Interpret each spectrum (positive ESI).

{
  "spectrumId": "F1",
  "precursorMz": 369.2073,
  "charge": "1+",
  "peakList": [[83.0603, 0.194, "C4H7N2+"], [144.0808, 1.000, "C10H10N+"], [226.1339, 0.372, "C14H16N3+"], [369.2075, 0.361, "C24H25N4+ precursor"]]
}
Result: Composition C24H25N4+; not identified further. Class: Indoles and derivatives. (p = 0.98). Elutes at 187 s.

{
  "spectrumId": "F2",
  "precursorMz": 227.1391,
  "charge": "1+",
  "peakList": [[81.0698, 0.142, "C6H9+"], [86.0600, 0.356, "C4H8NO+"], [86.0964, 0.769, "C5H12N+"], [93.0699, 0.141, "C7H9+"], [97.0648, 0.137, "C6H9O+"], [107.0855, 0.166, "C8H11+"], [111.0439, 0.152, "C6H7O2+"], [114.0549, 0.160, "C5H8NO2+"], [121.1010, 0.142, "C9H13+"], [149.0961, 0.196, "C10H13O+ (CH6N2O2 lost)"], [167.1066, 0.221, "C10H15O2+ (CH4N2O lost)"], [195.1014, 0.172], [195.1379, 0.130], [227.1398, 1.000, "C11H19N2O3+ precursor"]]
}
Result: Composition C11H19N2O3+; not identified further. (p = 1.00). Elutes at 188 s.

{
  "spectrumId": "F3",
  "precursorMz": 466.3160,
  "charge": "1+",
  "peakList": [[76.0392, 0.323, "C2H6NO2+"], [105.0698, 0.096, "C8H9+"], [107.0854, 0.111, "C8H11+"], [157.1011, 0.100, "C12H13+"], [158.0809, 0.167, "C7H12NO3+ from *C(C)CCC(=O)NCC(=O)O"], [159.1168, 0.125, "C12H15+"], [199.1477, 0.143, "C15H19+"], [209.1322, 0.292, "C16H17+"], [213.1637, 0.178, "C16H21+"], [227.1432, 0.216, "C16H19O+"], [227.1783, 0.114], [319.2419, 0.418, "C24H31+"], [337.2525, 0.680, "C24H33O+"], [412.2841, 1.000, "C26H38NO3+ (3 H2O lost)"]]
}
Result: [M+H]+, C26H43NO6, CC(CCC(=O)NCC(=O)O)C1CCC2C3C(O)CC4CC(O)CCC4(C)C3CC(O)C12C, glycocholic acid [level 2]. Elutes at 188 s.

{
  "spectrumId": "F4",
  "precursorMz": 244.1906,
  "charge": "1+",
  "peakList": [[69.0698, 0.091, "C5H9+"], [70.0651, 0.234, "C4H8N+"], [81.0698, 0.170, "C6H9+"], [83.0855, 0.140, "C6H11+"], [93.0699, 0.092, "C7H9+"], [95.0854, 0.140, "C7H11+"], [97.1012, 0.087, "C7H13+"], [107.0855, 0.120, "C8H11+"], [120.0807, 0.232, "C8H10N+"], [144.0807, 0.126], [163.1480, 0.168, "C12H19+ (CH7NO3 lost)"], [180.1744, 0.231, "C12H22N+ (CH2O2 + H2O lost)"], [209.1533, 0.133, "C13H21O2+ (H2O + NH3 lost)"], [226.1801, 1.000, "C13H24NO2+ (H2O lost)"]]
}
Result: Composition C13H26NO3+; not identified further. (p = 1.00). Elutes at 188 s.

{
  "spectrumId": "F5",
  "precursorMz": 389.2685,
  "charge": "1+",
  "peakList": [[95.0854, 0.201, "C7H11+"], [144.0808, 0.184], [145.1012, 0.142, "C11H13+"], [148.0616, 0.134], [159.1167, 0.127, "C12H15+"], [211.1478, 0.130, "C16H19+"], [227.1429, 0.132, "C16H19O+"], [245.1529, 0.174, "C16H21O2+"], [253.1585, 0.133], [271.1689, 0.177, "C18H23O2+"], [317.2270, 0.231, "C24H29+ (H8O4 lost)"], [335.2366, 0.712, "C24H31O+ (3 H2O lost)"], [353.2473, 1.000, "C24H33O2+ (2 H2O lost)"], [371.2580, 0.432, "C24H35O3+ (H2O lost)"]]
}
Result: Composition C24H37O4+; not identified further. (p = 1.00). Elutes at 190 s.

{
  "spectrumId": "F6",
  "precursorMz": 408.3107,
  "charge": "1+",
  "peakList": [[100.0757, 0.272, "C5H10NO+"], [105.0699, 0.093], [107.0854, 0.112, "C8H11+"], [119.0852, 0.097, "C9H11+"], [159.1167, 0.141, "C12H15+"], [199.1481, 0.134, "C15H19+"], [209.1324, 0.255, "C16H17+"], [213.1637, 0.174, "C16H21+"], [227.1429, 0.255], [227.1780, 0.096], [319.2421, 0.375, "C24H31+ (H11NO4 lost)"], [337.2525, 0.785, "C24H33O+ (H9NO3 lost)"], [354.2789, 1.000, "C24H36NO+ (3 H2O lost)"], [372.2888, 0.102, "C24H38NO2+ (2 H2O lost)"]]
}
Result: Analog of glycocholic acid (CC(CCC(=O)NCC(=O)O)C1CCC2C3C(O)CC4CC(O)CCC4(C)C3CC(O)C12C); mass difference -58.0055, -C2H2O2. (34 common, 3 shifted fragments) That gives C24H41NO4 ([M+H]+). Treat the relationship as a lead only. Elutes at 191 s.

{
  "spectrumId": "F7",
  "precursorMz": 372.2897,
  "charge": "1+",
  "peakList": [[100.0736, 0.341], [119.0833, 0.137], [145.0990, 0.142], [157.1012, 0.147, "C12H13+"], [159.1168, 0.206, "C12H15+"], [185.1321, 0.146, "C14H17+"], [199.1478, 0.257, "C15H19+"], [209.1323, 0.399], [213.1635, 0.260, "C16H21+"], [227.1431, 0.310, "C16H19O+"], [227.1784, 0.156], [319.2420, 0.538, "C24H31+ (2 H2O + NH3 lost)"], [337.2525, 0.973, "C24H33O+ (H2O + NH3 lost)"], [354.2794, 1.000, "C24H36NO+ (H2O lost)"]]
}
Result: Composition C24H38NO2+; not identified further. Class: Steroids and steroid derivatives. (p = 1.00). Elutes at 191 s.

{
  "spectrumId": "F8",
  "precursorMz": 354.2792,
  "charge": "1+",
  "peakList": [[100.0756, 0.461, "C5H10NO+"], [105.0698, 0.184, "C8H9+"], [107.0854, 0.205, "C8H11+"], [119.0853, 0.176, "C9H11+"], [157.1010, 0.190, "C12H13+"], [159.1167, 0.228, "C12H15+"], [199.1477, 0.237, "C15H19+"], [209.1322, 0.315, "C16H17+"], [213.1635, 0.296, "C16H21+"], [227.1433, 0.260, "C16H19O+"], [227.1788, 0.208, "C17H23+"], [319.2420, 0.491, "C24H31+ (H2O + NH3 lost)"], [337.2524, 0.968, "C24H33O+ (NH3 lost)"], [354.2795, 1.000, "C24H36NO+ precursor"]]
}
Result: Composition C24H36NO+; not identified further. Class: Steroids and steroid derivatives. (p = 0.92). Elutes at 191 s.

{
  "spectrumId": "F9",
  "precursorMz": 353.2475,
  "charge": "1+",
  "peakList": [[143.0855, 0.360, "C11H11+"], [157.1011, 0.197, "C12H13+"], [169.1010, 0.166, "C13H13+"], [209.1322, 0.174, "C16H17+"], [225.1636, 0.212, "C17H21+"], [235.1481, 0.505, "C18H19+"], [245.1532, 0.269, "C16H21O2+"], [253.1584, 0.406, "C18H21O+"], [271.1686, 0.636, "C18H23O2+ (C6H10 lost)"], [285.1846, 0.200, "C19H25O2+ (C5H8 lost)"], [297.1848, 0.290, "C20H25O2+ (C4H8 lost)"], [317.2264, 0.342, "C24H29+ (2 H2O lost)"], [335.2369, 0.515, "C24H31O+ (H2O lost)"], [353.2473, 1.000, "C24H33O2+ precursor"]]
}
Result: Composition C24H33O2+; not identified further. (p = 0.99). Elutes at 192 s.

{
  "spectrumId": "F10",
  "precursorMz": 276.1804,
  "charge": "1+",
  "peakList": [[107.0853, 0.192, "C8H11+"], [121.1010, 0.256, "C9H13+"], [125.0958, 0.123, "C8H13O+"], [131.0854, 0.267, "C10H11+"], [133.1008, 0.085, "C10H13+"], [139.1115, 0.194, "C9H15O+"], [149.0961, 0.378, "C10H13O+"], [153.0909, 0.231], [167.1065, 0.710, "C10H15O2+"], [177.0908, 0.102, "C11H13O2+ (C2H13NO3 lost)"], [181.1221, 0.262, "C11H17O2+ (C2H9NO3 lost)"], [195.1013, 1.000, "C11H15O3+ (C2H11NO2 lost)"], [213.1119, 0.833, "C11H17O4+ (C2H9NO lost)"], [227.1278, 0.500, "C12H19O4+ (CH7NO lost)"]]
}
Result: C13H26NO5+; most likely C13H22O5 as [M+NH4]+. No structure assigned. (p = 0.97). Elutes at 193 s.
Ranked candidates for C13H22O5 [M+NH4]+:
  dimethyl 4-oxoundecanedioate, COC(=O)CCCCCCC(=O)CCC(=O)OC 0.43
  dimethyl 6-oxoundecanedioate, COC(=O)CCCCC(=O)CCCCC(=O)OC 0.09
  dimethyl 5-oxoundecanedioate, COC(=O)CCCCCC(=O)CCCC(=O)OC 0.06
  dimethyl 2-(4-oxobutyl)heptanedioate, COC(=O)CCCCC(CCCC=O)C(=O)OC 0.06
  not listed 0.36

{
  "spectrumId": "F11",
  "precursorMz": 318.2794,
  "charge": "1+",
  "peakList": [[58.0653, 0.245, "C3H8N+"], [91.0542, 0.682, "C7H7+"], [226.2164, 0.260, "C14H28NO+ (C7H8 lost)"], [318.2792, 1.000, "C21H36NO+ precursor"]]
}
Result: Composition C21H36NO+; not identified further. Class: Benzene and substituted derivatives. (p = 1.00). Elutes at 194 s.

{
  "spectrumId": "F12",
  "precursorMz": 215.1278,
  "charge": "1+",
  "peakList": [[67.0542, 0.213, "C5H7+"], [69.0699, 0.136, "C5H9+"], [81.0698, 0.239, "C6H9+"], [91.0542, 0.268, "C7H7+"], [95.0855, 0.285, "C7H11+"], [105.0698, 0.197, "C8H9+"], [107.0855, 0.150, "C8H11+"], [109.1010, 0.407, "C8H13+"], [119.0854, 0.149, "C9H11+ (C2H8O4 lost)"], [133.1010, 0.906, "C10H13+ (CH6O4 lost)"], [151.1117, 0.558, "C10H15O+ (CH2O2 + H2O lost)"], [161.0959, 0.214, "C11H13O+ (3 H2O lost)"], [205.0607, 0.320], [215.1277, 1.000, "C11H19O4+ precursor"]]
}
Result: Level 3: related to FA 12:2;O2, with -CH2 (-14.0157 Da). (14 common, 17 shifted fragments) That gives C11H18O4 ([M+H]+). Most simply one CH2 fewer (demethylated form or lower homolog), position undetermined. The link is tentative. Elutes at 195 s.

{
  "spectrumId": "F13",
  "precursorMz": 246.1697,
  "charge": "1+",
  "peakList": [[70.0651, 0.278], [109.1011, 0.220, "C8H13+"], [120.0806, 0.252], [121.0841, 0.228], [133.1010, 0.452, "C10H13+"], [151.1118, 0.531, "C10H15O+ (C2H9NO3 lost)"], [161.0959, 0.181, "C11H13O+ (CH11NO3 lost)"], [179.1064, 0.362, "C11H15O2+ (CH9NO2 lost)"], [183.1378, 0.126, "C11H19O2+ (CH5NO2 lost)"], [197.1169, 0.147, "C11H17O3+ (CH7NO lost)"], [211.1327, 0.553, "C12H19O3+ (H2O + NH3 lost)"], [215.1278, 1.000, "C11H19O4+ (CH5N lost)"], [218.0272, 0.147], [229.1431, 0.150, "C12H21O4+ (NH3 lost)"]]
}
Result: Composition C12H24NO4+; not identified further. (p = 1.00). Elutes at 195 s.

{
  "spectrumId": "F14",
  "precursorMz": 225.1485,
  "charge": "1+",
  "peakList": [[67.0543, 0.277, "C5H7+"], [81.0698, 0.507, "C6H9+"], [91.0542, 0.270, "C7H7+"], [95.0855, 0.427, "C7H11+"], [105.0699, 0.355, "C8H9+"], [119.0855, 0.445, "C9H11+"], [133.1010, 0.406, "C10H13+ (C3H8O3 lost)"], [147.1169, 0.646, "C11H15+ (C2H6O3 lost)"], [151.1119, 0.371, "C10H15O+ (C3H6O2 lost)"], [165.1274, 0.557, "C11H17O+ (C2H4O2 lost)"], [175.1117, 0.379, "C12H15O+ (CH6O2 lost)"], [193.1221, 0.789, "C12H17O2+ (CH4O lost)"], [207.1380, 0.332, "C13H19O2+ (H2O lost)"], [225.1482, 1.000, "C13H21O3+ precursor"]]
}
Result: Composition C13H21O3+; not identified further. (p = 1.00). Elutes at 197 s.

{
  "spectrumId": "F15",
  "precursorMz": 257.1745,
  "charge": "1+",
  "peakList": [[81.0699, 0.569, "C6H9+"], [95.0856, 0.483, "C7H11+"], [105.0699, 0.373, "C8H9+"], [119.0855, 0.635, "C9H11+"], [133.1011, 0.374, "C10H13+"], [144.0810, 0.320], [147.1169, 1.000, "C11H15+"], [161.1325, 0.324, "C12H17+ (C2H8O4 lost)"], [175.1117, 0.579, "C12H15O+ (C2H10O3 lost)"], [175.1480, 0.337, "C13H19+ (CH6O4 lost)"], [193.1222, 0.879, "C12H17O2+ (C2H8O2 lost)"], [221.1537, 0.589, "C14H21O2+ (2 H2O lost)"], [225.1487, 0.479, "C13H21O3+ (CH4O lost)"], [257.1731, 0.329, "C14H25O4+ precursor"]]
}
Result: C14H25O4+; most likely C14H24O4 as [M+H]+. No structure assigned. (p = 0.87). Elutes at 197 s.

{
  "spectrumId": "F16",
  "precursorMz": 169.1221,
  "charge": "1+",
  "peakList": [[55.0545, 0.109, "C4H7+"], [57.0337, 0.128, "C3H5O+"], [67.0542, 0.205, "C5H7+"], [69.0699, 0.157, "C5H9+"], [70.0651, 0.202], [81.0698, 0.817, "C6H9+ (C4H8O2 lost)"], [93.0699, 0.155, "C7H9+ (C3H8O2 lost)"], [95.0855, 0.382, "C7H11+ (C3H6O2 lost)"], [107.0854, 0.169, "C8H11+ (C2H6O2 lost)"], [109.0646, 0.196, "C7H9O+ (C3H8O lost)"], [109.1010, 0.300, "C8H13+ (C2H4O2 lost)"], [123.1166, 0.850, "C9H15+ (CH2O2 lost)"], [151.1117, 1.000, "C10H15O+ (H2O lost)"], [169.1215, 0.217, "C10H17O2+ precursor"]]
}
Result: Level 4: C10H17O2+. Elutes at 198 s.

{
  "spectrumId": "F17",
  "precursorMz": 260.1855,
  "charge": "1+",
  "peakList": [[81.0699, 0.095, "C6H9+"], [120.0807, 0.126], [123.1166, 0.078, "C9H15+"], [133.1008, 0.069, "C10H13+"], [147.1169, 0.287, "C11H15+"], [151.1118, 0.131, "C10H15O+"], [165.1274, 0.412, "C11H17O+ (C2H9NO3 lost)"], [175.1115, 0.158, "C12H15O+ (CH11NO3 lost)"], [193.1221, 1.000, "C12H17O2+ (CH9NO2 lost)"], [197.1533, 0.142, "C12H21O2+ (CH5NO2 lost)"], [211.1329, 0.137, "C12H19O3+ (CH7NO lost)"], [225.1486, 0.532, "C13H21O3+ (H2O + NH3 lost)"], [229.1436, 0.229, "C12H21O4+ (CH5N lost)"], [243.1588, 0.076, "C13H23O4+ (NH3 lost)"]]
}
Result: Composition C13H26NO4+; not identified further. (p = 1.00). Elutes at 201 s.

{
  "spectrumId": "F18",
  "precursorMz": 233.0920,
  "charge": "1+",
  "peakList": [[91.0542, 0.007], [115.0865, 0.018], [159.0551, 0.015, "C9H7N2O+ (C3H6O2 lost)"], [187.0499, 0.107, "C10H7N2O2+ (C2H6O lost)"], [205.0607, 0.193, "C10H9N2O3+ (C2H4 lost)"], [215.0815, 0.023, "C12H11N2O2+ (H2O lost)"], [233.0921, 1.000, "C12H13N2O3+ precursor"]]
}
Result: [M+H]+ of C12H12N2O3: nalidixic acid, CCn1cc(C(=O)O)c(=O)c2ccc(C)nc21. Class: Diazanaphthalenes. (p = 0.93). Elutes at 202 s.
Ranked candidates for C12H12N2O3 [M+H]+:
  nalidixic acid, CCn1cc(C(=O)O)c(=O)c2ccc(C)nc21 0.93
  not listed 0.07

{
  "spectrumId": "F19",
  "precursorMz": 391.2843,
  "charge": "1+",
  "peakList": [[81.0698, 0.090, "C6H9+"], [95.0855, 0.092, "C7H11+"], [105.0698, 0.115, "C8H9+"], [107.0854, 0.111, "C8H11+"], [119.0854, 0.102, "C9H11+"], [133.1010, 0.087, "C10H13+"], [145.1012, 0.094, "C11H13+"], [147.1169, 0.096, "C11H15+"], [149.0234, 0.454, "C8H5O3+"], [159.1168, 0.118, "C12H15+"], [161.1325, 0.087, "C12H17+"], [213.1635, 0.216, "C16H21+"], [337.2525, 0.106, "C24H33O+ (3 H2O lost)"], [355.2631, 1.000, "C24H35O2+ (2 H2O lost)"]]
}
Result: [M+H-H2O]+ of cholic acid (C24H40O5); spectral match. CC(CCC(=O)O)C1CCC2C3C(O)CC4CC(O)CCC4(C)C3CC(O)C12C. Elutes at 203 s.

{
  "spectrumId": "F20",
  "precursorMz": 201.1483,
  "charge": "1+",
  "peakList": [[55.0545, 0.088, "C4H7+"], [57.0337, 0.092, "C3H5O+"], [67.0543, 0.202, "C5H7+"], [71.0492, 0.099, "C4H7O+"], [81.0699, 0.584, "C6H9+"], [83.0855, 0.237, "C6H11+"], [93.0700, 0.130, "C7H9+"], [95.0856, 0.151, "C7H11+"], [109.1012, 0.152, "C8H13+ (C3H8O3 lost)"], [123.1167, 1.000, "C9H15+ (C2H6O3 lost)"], [133.1011, 0.236, "C10H13+ (CH8O3 lost)"], [151.1120, 0.090, "C10H15O+ (CH6O2 lost)"], [169.1222, 0.097, "C10H17O2+ (CH4O lost)"], [187.1328, 0.454, "C10H19O3+ (CH2 lost)"]]
}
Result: Composition C11H21O3+; not identified further. Class: Fatty Acyls. (p = 1.00). Elutes at 203 s.

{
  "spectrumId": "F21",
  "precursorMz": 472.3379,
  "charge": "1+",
  "peakList": [[69.0699, 0.108, "C5H9+"], [83.0603, 0.088, "C4H7N2+"], [84.0444, 0.390, "C4H6NO+"], [86.0964, 0.782, "C5H12N+"], [101.0711, 0.131, "C4H9N2O+"], [129.0658, 0.264, "C5H9N2O2+"], [130.0498, 1.000, "C5H8NO3+"], [147.0766, 0.268, "C5H11N2O3+"], [195.1743, 0.076, "C13H23O+"], [212.2010, 0.087, "C13H26NO+"], [324.2171, 0.105, "C18H30NO4+"], [341.2440, 0.170, "C18H33N2O4+"], [359.2542, 0.281, "C18H35N2O5+"], [472.3380, 0.098, "C24H46N3O6+ precursor"]]
}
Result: C24H46N3O6+; most likely C24H45N3O6 as [M+H]+. No structure assigned. (p = 0.99). Elutes at 205 s.

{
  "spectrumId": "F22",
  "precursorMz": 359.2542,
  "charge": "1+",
  "peakList": [[69.0700, 0.046, "C5H9+"], [83.0604, 0.059, "C4H7N2+"], [84.0444, 0.453, "C4H6NO+"], [97.1012, 0.049, "C7H13+"], [101.0711, 0.106, "C4H9N2O+"], [102.0550, 0.046, "C4H8NO2+"], [129.0658, 0.171, "C5H9N2O2+"], [130.0499, 1.000, "C5H8NO3+"], [147.0766, 0.255, "C5H11N2O3+"], [177.1639, 0.047, "C13H21+"], [195.1743, 0.063, "C13H23O+"], [212.2010, 0.077, "C13H26NO+"], [230.2117, 0.056, "C13H28NO2+"], [324.2173, 0.054, "C18H30NO4+ (H2O + NH3 lost)"]]
}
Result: Composition C18H35N2O5+; not identified further. (p = 0.99) May be an in-source fragment of F21. Elutes at 206 s.

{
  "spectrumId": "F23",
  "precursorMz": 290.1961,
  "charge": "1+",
  "peakList": [[67.0543, 0.075], [111.0440, 0.258, "C6H7O2+"], [121.1012, 0.080, "C9H13+"], [135.1169, 0.101, "C10H15+"], [139.1113, 0.089, "C9H15O+"], [145.1010, 0.086, "C11H13+"], [153.1276, 0.134, "C10H17O+"], [163.1117, 0.284, "C11H15O+"], [181.1222, 0.328, "C11H17O2+"], [191.1064, 0.407, "C12H15O2+ (C2H13NO3 lost)"], [209.1172, 0.372, "C12H17O3+ (C2H11NO2 lost)"], [227.1279, 1.000, "C12H19O4+ (C2H9NO lost)"], [241.1433, 0.276], [249.1093, 0.166]]
}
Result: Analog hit: 4-Oxododecanedioic acid | O=C(O)CCCCCCCC(=O)CCC(=O)O | [M+NH4]+ | delta +28.0313 | +C2H4. (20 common, 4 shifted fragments) So [M+NH4]+ of C14H24O5. The formula is firmer than the structure. Elutes at 206 s.

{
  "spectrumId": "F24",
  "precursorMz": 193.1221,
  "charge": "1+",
  "peakList": [[67.0543, 0.096, "C5H7+"], [81.0699, 0.310, "C6H9+"], [93.0699, 0.094, "C7H9+"], [95.0856, 0.263, "C7H11+ (C5H6O2 lost)"], [105.0699, 0.154, "C8H9+ (C4H8O2 lost)"], [107.0855, 0.103, "C8H11+ (C4H6O2 lost)"], [109.0647, 0.177, "C7H9O+ (C5H8O lost)"], [119.0855, 0.128, "C9H11+ (C3H6O2 lost)"], [123.0803, 0.118, "C8H11O+ (C4H6O lost)"], [133.1010, 0.115, "C10H13+ (C2H4O2 lost)"], [147.1170, 0.264, "C11H15+ (CH2O2 lost)"], [165.1274, 1.000, "C11H17O+ (CO lost)"], [175.1116, 0.090, "C12H15O+ (H2O lost)"], [193.1221, 0.693, "C12H17O2+ precursor"]]
}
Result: Composition C12H17O2+; not identified further. (p = 1.00). Elutes at 207 s.

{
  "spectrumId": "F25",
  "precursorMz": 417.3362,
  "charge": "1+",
  "peakList": [[81.0698, 0.243, "C6H9+"], [95.0856, 0.214, "C7H11+"], [107.0854, 0.248, "C8H11+"], [109.1011, 0.402, "C8H13+"], [127.1115, 0.305, "C8H15O+"], [145.1012, 0.317, "C11H13+"], [159.1167, 0.186, "C12H15+"], [213.1638, 0.191, "C16H21+"], [253.1948, 0.288], [255.2103, 0.200, "C19H27+"], [363.3046, 0.589, "C27H39+ (3 H2O lost)"], [381.3153, 1.000, "C27H41O+ (2 H2O lost)"], [399.3253, 0.263, "C27H43O2+ (H2O lost)"], [417.3346, 0.597, "C27H45O3+ precursor"]]
}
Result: Composition C27H45O3+; not identified further. (p = 1.00). Elutes at 207 s.

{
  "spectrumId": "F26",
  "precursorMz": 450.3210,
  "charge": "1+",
  "peakList": [[76.0392, 0.333, "C2H6NO2+"], [81.0698, 0.110, "C6H9+"], [107.0855, 0.108, "C8H11+"], [133.1010, 0.099, "C10H13+"], [135.1166, 0.096, "C10H15+"], [147.1169, 0.108, "C11H15+"], [158.0812, 0.139, "C7H12NO3+"], [161.1326, 0.120, "C12H17+"], [175.1479, 0.114, "C13H19+"], [201.1636, 0.193, "C15H21+"], [215.1794, 0.139, "C16H23+"], [321.2578, 0.204, "C24H33+"], [339.2682, 0.395, "C24H35O+"], [414.3001, 1.000, "C26H40NO3+ (2 H2O lost)"]]
}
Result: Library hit: Glycoursodeoxycholic acid; C26H43NO5; [M+H]+; CC(CCC(=O)NCC(=O)O)C1CCC2C3C(O)CC4CC(O)CCC4(C)C3CCC12C. Ambiguous: glycodeoxycholic acid (CC(CCC(=O)NCC(=O)O)C1CCC2C3CCC4CC(O)CCC4(C)C3CC(O)C12C) fits too. Elutes at 210 s.

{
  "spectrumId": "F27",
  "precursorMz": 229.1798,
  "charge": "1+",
  "peakList": [[55.0545, 0.200, "C4H7+"], [67.0543, 0.272, "C5H7+"], [69.0699, 0.325, "C5H9+"], [71.0491, 0.185, "C4H7O+"], [81.0698, 0.558, "C6H9+"], [83.0855, 0.601, "C6H11+"], [95.0855, 1.000, "C7H11+"], [97.1012, 0.167, "C7H13+"], [109.1011, 0.775, "C8H13+"], [123.1166, 0.201, "C9H15+"], [133.1010, 0.179, "C10H13+ (C3H12O3 lost)"], [165.1638, 0.345], [175.1480, 0.284, "C13H19+ (3 H2O lost)"], [229.1792, 0.647, "C13H25O3+ precursor"]]
}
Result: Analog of FA 18:2;O; mass difference -68.0626, -C5H8. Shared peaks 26, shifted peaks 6. Likely C13H24O3, observed as [M+H]+. The scaffold is a hypothesis. Elutes at 213 s.

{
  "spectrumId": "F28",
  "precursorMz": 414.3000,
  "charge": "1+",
  "peakList": [[76.0392, 0.682, "C2H6NO2+"], [81.0698, 0.334, "C6H9+"], [95.0855, 0.305, "C7H11+"], [107.0854, 0.361, "C8H11+"], [109.1011, 0.274, "C8H13+"], [119.0854, 0.287, "C9H11+"], [121.1010, 0.258, "C9H13+"], [135.1166, 0.281, "C10H15+"], [147.1168, 0.257, "C11H15+"], [158.0812, 0.266, "C7H12NO3+"], [215.1795, 0.367, "C16H23+"], [321.2579, 0.498, "C24H33+ (C2H7NO3 lost)"], [339.2683, 0.739, "C24H35O+ (C2H5NO2 lost)"], [414.3000, 1.000, "C26H40NO3+ precursor"]]
}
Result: Composition C26H40NO3+; not identified further. May be an in-source fragment. (p = 1.00). Elutes at 215 s.

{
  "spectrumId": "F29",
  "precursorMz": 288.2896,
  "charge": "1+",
  "peakList": [[57.0701, 0.135, "C4H9+"], [70.0651, 0.061], [71.0855, 0.091, "C5H11+"], [81.0699, 0.028, "C6H9+"], [85.1011, 0.046, "C6H13+"], [88.0757, 0.131], [95.0855, 0.023, "C7H11+"], [106.0863, 0.286], [121.1011, 0.022, "C9H13+"], [175.1479, 0.020], [211.1692, 0.097], [221.1532, 0.023], [239.1642, 0.183], [288.2896, 1.000, "C17H38NO2+ precursor"]]
}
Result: Composition C17H38NO2+; not identified further. (p = 0.99). Elutes at 216 s.

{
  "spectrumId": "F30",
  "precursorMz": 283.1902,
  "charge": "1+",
  "peakList": [[59.0494, 0.123, "C3H7O+"], [81.0698, 0.073, "C6H9+"], [89.0597, 0.297], [91.0542, 0.106, "C7H7+"], [93.0700, 0.092, "C7H9+"], [95.0856, 0.067, "C7H11+"], [107.0490, 0.064, "C7H7O+"], [109.0647, 0.116, "C7H9O+"], [109.1011, 0.058, "C8H13+"], [111.0440, 0.078, "C6H7O2+"], [121.0647, 0.618, "C8H9O+"], [133.0858, 0.099], [144.0809, 0.107], [149.0962, 1.000, "C10H13O+"]]
}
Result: C16H27O4+; most likely C16H26O4 as [M+H]+. No structure assigned. (p = 0.95). Elutes at 218 s.

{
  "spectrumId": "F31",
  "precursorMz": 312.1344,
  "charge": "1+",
  "peakList": [[167.0602, 0.073, "C11H7N2+"], [181.0759, 0.023], [185.0708, 0.572, "C11H9N2O+"], [213.0658, 0.214, "C12H9N2O2+ (C5H9NO lost)"], [248.1180, 0.100, "C16H14N3+ (CH2O2 + H2O lost)"], [266.1285, 1.000, "C16H16N3O+ (CH2O2 lost)"], [312.1343, 0.251, "C17H18N3O3+ precursor"]]
}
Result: C17H18N3O3+; most likely C17H17N3O3 as [M+H]+. No structure assigned. (p = 1.00). Elutes at 218 s.
Ranked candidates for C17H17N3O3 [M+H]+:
  CC(C)C(NC(=O)c1cc2c(cn1)[nH]c1ccccc12)C(=O)O 0.31
  CC(C)C(NC(=O)c1nccc2c1[nH]c1ccccc12)C(=O)O (in silico) 0.09
  not listed 0.60

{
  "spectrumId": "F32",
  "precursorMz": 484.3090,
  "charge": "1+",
  "peakList": [[81.0699, 0.153, "C6H9+"], [95.0855, 0.123, "C7H11+"], [107.0854, 0.118, "C8H11+"], [109.1010, 0.108, "C8H13+"], [121.1014, 0.099, "C9H13+"], [126.0219, 1.000, "C2H8NO3S+"], [135.1167, 0.160, "C10H15+"], [147.1171, 0.076, "C11H15+"], [149.1326, 0.124, "C11H17+"], [161.1325, 0.077, "C12H17+"], [213.1633, 0.077, "C16H21+"], [323.2736, 0.258, "C24H35+"], [341.2841, 0.288, "C24H37O+"], [466.2982, 0.578, "C26H44NO4S+ (H2O lost)"]]
}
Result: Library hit: Taurolithocholic acid; C26H45NO5S; [M+H]+; CC(CCC(=O)NCCS(=O)(=O)O)C1CCC2C3CCC4CC(O)CCC4(C)C3CCC12C. Elutes at 218 s.

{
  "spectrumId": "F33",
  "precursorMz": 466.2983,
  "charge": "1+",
  "peakList": [[81.0698, 0.193, "C6H9+"], [93.0699, 0.098, "C7H9+"], [95.0855, 0.184, "C7H11+"], [107.0855, 0.149, "C8H11+"], [109.1011, 0.140, "C8H13+"], [121.1011, 0.156, "C9H13+"], [126.0219, 1.000, "C2H8NO3S+"], [135.1167, 0.205, "C10H15+"], [149.1325, 0.154, "C11H17+"], [177.1273, 0.100, "C12H17O+"], [208.0637, 0.118, "C7H14NO4S+"], [323.2735, 0.258, "C24H35+"], [341.2841, 0.322, "C24H37O+"], [466.2982, 0.555, "C26H44NO4S+ precursor"]]
}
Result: Composition C26H44NO4S+; not identified further. (p = 1.00). Elutes at 219 s.

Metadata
Sample origin: Bacillus licheniformis
Mass spectrometer: Q Exactive Plus
Preparation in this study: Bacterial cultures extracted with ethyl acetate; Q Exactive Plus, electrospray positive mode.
Study design: Extracts of marine coral-associated bacterial isolates grown on different media were profiled by LC-MS/MS for molecular networking. The design is a survey of isolates rather than a controlled comparison.
Extract: ethyl acetate
Method: Q Exactive Plus, positive ESI
Material: bacterial culture extract from marine coral isolate
Dataset: 18 Bacterial Strains 03092020
MassIVE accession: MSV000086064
